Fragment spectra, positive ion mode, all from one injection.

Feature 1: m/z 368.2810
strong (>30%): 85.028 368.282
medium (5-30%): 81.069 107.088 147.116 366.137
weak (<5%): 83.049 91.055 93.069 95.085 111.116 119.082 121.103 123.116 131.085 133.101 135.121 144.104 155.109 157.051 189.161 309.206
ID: The ion is C21H38NO4+. Likely class: Fatty Acyls. Elutes at 247 s.
Peaks:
  81.069 C6H9+
  85.028 C4H5O2+
  91.055 C7H7+
  123.116 C9H15+
  157.051 C7H9O4+
  309.206 C18H29O4+ (C3H9N lost)
  368.282 C21H38NO4+ (precursor)

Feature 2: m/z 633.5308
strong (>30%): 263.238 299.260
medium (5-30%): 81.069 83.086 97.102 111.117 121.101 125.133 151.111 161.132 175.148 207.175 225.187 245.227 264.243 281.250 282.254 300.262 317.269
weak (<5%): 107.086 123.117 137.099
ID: The ion is C36H73O8+. Likely class: Fatty Acyls. Elutes at 257 s.
Peaks:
  83.086 C6H11+
  97.102 C7H13+
  107.086 C8H11+
  111.117 C8H15+
  121.101 C9H13+
  123.117 C9H15+
  125.133 C9H17+
  175.148 C13H19+
  207.175 C14H23O+
  245.227 C18H29+
  263.238 C18H31O+
  281.250 C18H33O2+
  299.260 C18H35O3+
  317.269 C18H37O4+

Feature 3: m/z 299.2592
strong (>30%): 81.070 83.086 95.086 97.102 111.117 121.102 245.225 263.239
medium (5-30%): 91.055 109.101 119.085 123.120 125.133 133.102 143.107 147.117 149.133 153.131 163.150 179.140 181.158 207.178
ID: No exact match. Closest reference: FA 18:2 ([M+H]+ 281.2475), shifted by +18.0106 (+H2O). (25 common, 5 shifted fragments) That gives C18H35O3+. The formula is firmer than the structure. May be an in-source fragment of scan 2. Elutes at 257 s.
Peaks:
  81.070 C6H9+
  83.086 C6H11+
  95.086 C7H11+
  97.102 C7H13+
  109.101 C8H13+
  111.117 C8H15+
  119.085 C9H11+
  121.102 C9H13+
  125.133 C9H17+
  133.102 C10H13+
  143.107 C8H15O2+
  147.117 C11H15+
  149.133 C11H17+
  163.150 C12H19+
  263.239 C18H31O+ (2 H2O lost)

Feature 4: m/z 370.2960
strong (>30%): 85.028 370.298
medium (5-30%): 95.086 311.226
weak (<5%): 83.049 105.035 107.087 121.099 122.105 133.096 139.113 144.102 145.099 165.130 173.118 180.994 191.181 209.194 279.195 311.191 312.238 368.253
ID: The ion is C21H40NO4+. Elutes at 263 s.
Peaks:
  83.049 C5H7O+
  85.028 C4H5O2+
  95.086 C7H11+
  107.087 C8H11+
  139.113 C9H15O+
  144.102 C7H14NO2+
  370.298 C21H40NO4+ (precursor)

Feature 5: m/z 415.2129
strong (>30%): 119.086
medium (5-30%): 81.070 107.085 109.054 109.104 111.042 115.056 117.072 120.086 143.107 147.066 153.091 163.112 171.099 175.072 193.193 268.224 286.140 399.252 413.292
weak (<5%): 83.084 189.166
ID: The ion is C24H31O6+. Elutes at 267 s.
Peaks:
  81.070 C6H9+
  107.085 C8H11+
  119.086 C9H11+
  143.107 C8H15O2+
  147.066 C6H11O4+
  153.091 C9H13O2+
  163.112 C11H15O+

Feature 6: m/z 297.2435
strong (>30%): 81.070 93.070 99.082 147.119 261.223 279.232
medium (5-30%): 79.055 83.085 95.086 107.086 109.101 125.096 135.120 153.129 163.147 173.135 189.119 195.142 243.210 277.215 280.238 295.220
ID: The ion is C18H33O3+. Elutes at 270 s.
Peaks:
  79.055 C6H7+
  81.070 C6H9+
  83.085 C6H11+
  93.070 C7H9+
  95.086 C7H11+
  99.082 C6H11O+
  107.086 C8H11+
  109.101 C8H13+
  125.096 C8H13O+
  153.129 C10H17O+
  261.223 C18H29O+ (2 H2O lost)
  279.232 C18H31O2+ (H2O lost)

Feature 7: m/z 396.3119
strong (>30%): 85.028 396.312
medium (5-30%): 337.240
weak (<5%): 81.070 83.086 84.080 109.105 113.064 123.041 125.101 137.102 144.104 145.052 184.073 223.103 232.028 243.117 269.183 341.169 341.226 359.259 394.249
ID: CAR 16:2, C23H41NO4, [M+H]+; acylcarnitine by its class-specific fragments. Elutes at 276 s.
Peaks:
  81.070 C6H9+
  83.086 C6H11+
  85.028 C4H5O2+
  396.312 C23H42NO4+ (precursor)

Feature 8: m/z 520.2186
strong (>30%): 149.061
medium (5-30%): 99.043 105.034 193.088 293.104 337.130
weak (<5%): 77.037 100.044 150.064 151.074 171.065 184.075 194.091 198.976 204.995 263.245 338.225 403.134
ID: C26H34NO10+; most likely C26H30O10 as [M+NH4]+. No structure assigned. Likely class: Benzene and substituted derivatives. Elutes at 289 s.
Peaks:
  105.034 C7H5O+
  149.061 C9H9O2+
  293.104 C15H17O6+
  337.130 C17H21O7+
Candidates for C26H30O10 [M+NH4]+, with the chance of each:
  O=C(CCC(=O)OCCOCCOC(=O)c1ccccc1)OCCOCCOC(=O)c1ccccc1 (in silico), p=0.23
  other, p=0.77

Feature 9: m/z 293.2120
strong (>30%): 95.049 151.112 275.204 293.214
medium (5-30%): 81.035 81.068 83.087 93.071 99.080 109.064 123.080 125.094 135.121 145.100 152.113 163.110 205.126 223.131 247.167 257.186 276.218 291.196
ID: The ion is C18H29O3+. Elutes at 293 s.
Peaks:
  81.035 C5H5O+
  93.071 C7H9+
  95.049 C6H7O+
  99.080 C6H11O+
  123.080 C8H11O+
  151.112 C10H15O+
  293.214 C18H29O3+ (precursor)

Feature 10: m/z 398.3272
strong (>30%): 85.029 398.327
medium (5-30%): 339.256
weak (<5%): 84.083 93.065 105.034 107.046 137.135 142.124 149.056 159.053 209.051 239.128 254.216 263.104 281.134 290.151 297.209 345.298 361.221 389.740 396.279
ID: acylcarnitine; CAR 16:1; C23H43NO4; [M+H]+. Elutes at 295 s.
Peaks:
  85.029 C4H5O2+
  105.034 C7H5O+
  339.256 C20H35O4+ (C3H9N lost)
  398.327 C23H44NO4+ (precursor)

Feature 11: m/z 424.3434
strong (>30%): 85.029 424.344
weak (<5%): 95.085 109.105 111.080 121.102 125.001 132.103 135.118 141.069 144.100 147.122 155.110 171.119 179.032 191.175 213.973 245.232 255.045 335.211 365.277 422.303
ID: The ion is C25H46NO4+. Likely class: Fatty Acyls. Elutes at 309 s.
Peaks:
  85.029 C4H5O2+
  95.085 C7H11+
  111.080 C7H11O+
  424.344 C25H46NO4+ (precursor)

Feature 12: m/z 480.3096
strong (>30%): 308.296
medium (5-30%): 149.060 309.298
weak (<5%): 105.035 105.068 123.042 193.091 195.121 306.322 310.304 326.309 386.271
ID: C23H47NO7P+; most likely C23H46NO7P as [M+H]+. No structure assigned. Likely class: Glycerophospholipids. Elutes at 316 s.
Peaks:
  149.060 C9H9O2+
  308.296 C20H38NO+
Candidates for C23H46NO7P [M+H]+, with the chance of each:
  GP-NAE 18:1, CCCCCCCCC=CCCCCCCCC(=O)NCCOP(=O)(O)OCC(O)CO, p=0.49
  CCCCCCCCC=CCCCCCCCC(=O)C(CN)OP(=O)(O)OCC(O)CO, p=0.03
  other, p=0.48

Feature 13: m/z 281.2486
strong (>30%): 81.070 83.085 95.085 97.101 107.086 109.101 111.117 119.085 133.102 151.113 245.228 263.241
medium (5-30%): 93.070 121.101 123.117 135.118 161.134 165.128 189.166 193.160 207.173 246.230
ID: C18H33O2+; most likely C18H32O2 as [M+H]+. No structure assigned. Likely class: Fatty Acyls. Elutes at 325 s.
Peaks:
  81.070 C6H9+
  83.085 C6H11+
  93.070 C7H9+
  95.085 C7H11+
  97.101 C7H13+
  107.086 C8H11+
  109.101 C8H13+
  111.117 C8H15+
  119.085 C9H11+
  121.101 C9H13+
  123.117 C9H15+
  133.102 C10H13+
  135.118 C10H15+
  151.113 C10H15O+
  165.128 C11H17O+
  193.160 C13H21O+ (C5H12O lost)
  245.228 C18H29+ (2 H2O lost)

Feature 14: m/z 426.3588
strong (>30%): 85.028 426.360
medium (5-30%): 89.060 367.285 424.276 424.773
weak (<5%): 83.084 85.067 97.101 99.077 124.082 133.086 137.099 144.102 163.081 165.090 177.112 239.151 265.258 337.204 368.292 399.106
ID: Fragments are those of a acylcarnitine. Mass fits CAR 18:1, C25H47NO4, as [M+H]+. The chain is known only by its carbons and double bonds. Elutes at 331 s.
Peaks:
  85.028 C4H5O2+
  97.101 C7H13+
  144.102 C7H14NO2+
  367.285 C22H39O4+ (C3H9N lost)
  426.360 C25H48NO4+ (precursor)

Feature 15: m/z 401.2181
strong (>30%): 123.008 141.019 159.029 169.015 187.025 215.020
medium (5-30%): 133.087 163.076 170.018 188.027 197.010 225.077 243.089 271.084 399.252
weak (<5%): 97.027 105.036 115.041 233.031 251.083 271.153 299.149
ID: C20H33O8+; most likely C20H32O8 as [M+H]+. No structure assigned. Likely class: Carboxylic acids and derivatives. Elutes at 339 s.
Peaks:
  141.019 C6H5O4+
  159.029 C6H7O5+
  163.076 C10H11O2+
  169.015 C7H5O5+
  187.025 C7H7O6+
  197.010 C8H5O6+
  215.020 C8H7O7+
  225.077 C11H13O5+
  299.149 C15H23O6+

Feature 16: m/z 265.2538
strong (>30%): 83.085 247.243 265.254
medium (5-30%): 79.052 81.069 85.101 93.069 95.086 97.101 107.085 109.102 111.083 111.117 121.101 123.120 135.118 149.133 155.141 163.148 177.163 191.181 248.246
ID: The ion is C18H33O+. Likely class: Fatty Acyls. Elutes at 350 s.
Peaks:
  81.069 C6H9+
  83.085 C6H11+
  85.101 C6H13+
  93.069 C7H9+
  95.086 C7H11+
  97.101 C7H13+
  107.085 C8H11+
  109.102 C8H13+
  111.117 C8H15+
  121.101 C9H13+
  135.118 C10H15+
  149.133 C11H17+
  163.148 C12H19+
  177.163 C13H21+ (C5H12O lost)
  191.181 C14H23+ (C4H10O lost)
  247.243 C18H31+ (H2O lost)
  265.254 C18H33O+ (precursor)

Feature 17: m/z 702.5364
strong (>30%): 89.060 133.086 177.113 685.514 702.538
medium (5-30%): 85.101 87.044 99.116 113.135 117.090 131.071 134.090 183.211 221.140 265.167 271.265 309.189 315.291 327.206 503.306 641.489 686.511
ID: The ion is C35H76NO12+. Likely class: Organooxygen compounds. Elutes at 365 s.
Peaks:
  85.101 C6H13+
  87.044 C4H7O2+
  89.060 C4H9O2+
  99.116 C7H15+
  117.090 C6H13O2+
  131.071 C6H11O3+
  133.086 C6H13O3+
  177.113 C8H17O4+
  183.211 C13H27+
  221.140 C10H21O5+
  265.167 C12H25O6+
  271.265 C17H35O2+
  315.291 C19H39O3+
  503.306 C22H47O12+
  641.489 C33H69O11+ (C2H7NO lost)
  685.514 C35H73O12+ (NH3 lost)
  686.511 C34H72NO12+ (CH4 lost)
  702.538 C35H76NO12+ (precursor)

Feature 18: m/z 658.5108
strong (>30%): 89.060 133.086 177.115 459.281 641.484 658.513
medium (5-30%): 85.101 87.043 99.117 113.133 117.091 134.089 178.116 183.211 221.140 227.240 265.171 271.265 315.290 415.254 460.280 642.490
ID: The ion is C33H72NO11+. Likely class: Organooxygen compounds. Elutes at 365 s.
Peaks:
  85.101 C6H13+
  89.060 C4H9O2+
  99.117 C7H15+
  113.133 C8H17+
  117.091 C6H13O2+
  133.086 C6H13O3+
  177.115 C11H15NO+•
  183.211 C13H27+
  221.140 C10H21O5+
  271.265 C17H35O2+
  315.290 C19H39O3+
  415.254 C18H39O10+
  459.281 C20H43O11+
  641.484 C33H69O11+ (NH3 lost)
  658.513 C33H72NO11+ (precursor)

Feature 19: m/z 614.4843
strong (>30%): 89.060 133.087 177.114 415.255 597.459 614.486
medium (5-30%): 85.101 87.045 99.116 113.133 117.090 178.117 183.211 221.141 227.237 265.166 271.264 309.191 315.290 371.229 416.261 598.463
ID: The ion is C31H68NO10+. Likely class: Organooxygen compounds. Elutes at 367 s.
Peaks:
  85.101 C6H13+
  87.045 C4H7O2+
  89.060 C4H9O2+
  99.116 C7H15+
  113.133 C8H17+
  133.087 C6H13O3+
  177.114 C8H17O4+
  183.211 C13H27+
  221.141 C13H19NO2+•
  227.237 C15H31O+
  265.166 C12H25O6+
  271.264 C17H35O2+
  309.191 C14H29O7+
  315.290 C19H39O3+
  371.229 C16H35O9+
  415.255 C18H39O10+
  597.459 C31H65O10+ (NH3 lost)
  614.486 C31H68NO10+ (precursor)

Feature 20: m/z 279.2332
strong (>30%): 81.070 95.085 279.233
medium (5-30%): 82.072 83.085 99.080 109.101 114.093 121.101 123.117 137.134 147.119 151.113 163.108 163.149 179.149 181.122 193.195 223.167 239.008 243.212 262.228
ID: The ion is C18H31O2+. Elutes at 384 s.
Peaks:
  81.070 C6H9+
  83.085 C6H11+
  95.085 C7H11+
  99.080 C6H11O+
  109.101 C8H13+
  123.117 C9H15+
  151.113 C10H15O+
  163.149 C12H19+
  181.122 C11H17O2+ (C7H14 lost)
  193.195 C14H25+ (C4H6O2 lost)
  243.212 C18H27+ (2 H2O lost)
  279.233 C18H31O2+ (precursor)

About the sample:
Source: Homo sapiens
MS platform: maXis
Sample: extract: 90% EtOH; clinical group: born by C-section; treatment: antibiotic use within <1 week; material: stool
Project: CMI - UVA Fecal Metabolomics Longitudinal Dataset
